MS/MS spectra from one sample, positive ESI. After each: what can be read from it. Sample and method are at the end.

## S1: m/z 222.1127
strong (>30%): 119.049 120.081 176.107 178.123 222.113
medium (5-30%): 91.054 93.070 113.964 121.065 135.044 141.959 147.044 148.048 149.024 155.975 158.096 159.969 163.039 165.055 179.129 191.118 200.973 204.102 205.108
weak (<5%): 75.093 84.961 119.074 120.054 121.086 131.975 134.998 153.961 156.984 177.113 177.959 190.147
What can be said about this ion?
Ion C12H16NO3+, likely [M+H]+ of C12H15NO3; structure open. Confidence 0.88. tR 49 s.
Assigned peaks: 91.054 C7H7+; 93.070 C7H9+; 119.049 C8H7O+; 120.081 C8H10N+; 121.065 C8H9O+; 135.044 C8H7O2+; 147.044 C9H7O2+; 149.024 C8H5O3+; 158.096 C11H12N+; 163.039 C9H7O3+; 165.055 C9H9O3+; 176.107 C11H14NO+; 178.123 C11H16NO+; 204.102 C12H14NO2+; 222.113 C12H16NO3+ precursor

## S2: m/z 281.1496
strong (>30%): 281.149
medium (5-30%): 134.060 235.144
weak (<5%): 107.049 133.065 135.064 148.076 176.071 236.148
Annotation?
Best ion formula, uncertain: C14H21N2O4+. Likely class: Carboxylic acids and derivatives. Confidence 0.90. tR 50 s.
Possible structures for C14H20N2O4 [M+H]+ (probability): CCC(C)C(N=Cc1c(CO)cnc(C)c1O)C(=O)O (0.17); Val-Tyr, CC(C)C(N)C(=O)NC(Cc1ccc(O)cc1)C(=O)O (0.03); other (0.80)
Assigned peaks: 107.049 C7H7O+; 133.065 C9H9O+; 134.060 C8H8NO+; 176.071 C10H10NO2+; 235.144 C13H19N2O2+; 281.149 C14H21N2O4+ precursor

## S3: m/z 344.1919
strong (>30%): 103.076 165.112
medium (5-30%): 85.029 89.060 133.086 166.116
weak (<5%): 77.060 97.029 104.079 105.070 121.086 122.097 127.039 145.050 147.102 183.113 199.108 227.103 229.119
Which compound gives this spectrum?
Ion C13H30NO9+, likely [M+NH4]+ of C13H26O9; structure open. Likely class: Organooxygen compounds. Confidence 1.00. tR 50 s.
Possible structures for C13H26O9 [M+NH4]+ (probability): COCCOCCOCCOC1OC(CO)C(O)C(O)C1O (in silico) (0.20); other (0.80)
Assigned peaks: 85.029 C4H5O2+; 89.060 C4H9O2+; 103.076 C5H11O2+; 133.086 C6H13O3+; 165.112 C7H17O4+

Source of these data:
Sample origin: Zea mays
Instrument: Q-Exactive
Study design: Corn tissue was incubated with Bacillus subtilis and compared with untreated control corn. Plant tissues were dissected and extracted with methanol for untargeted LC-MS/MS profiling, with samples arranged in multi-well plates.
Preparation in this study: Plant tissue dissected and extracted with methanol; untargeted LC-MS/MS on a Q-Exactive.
Treatment: untreated control
Material: corn plant tissue
Extract: methanol
Title: Corn-Bacillus Interaction V
Keywords: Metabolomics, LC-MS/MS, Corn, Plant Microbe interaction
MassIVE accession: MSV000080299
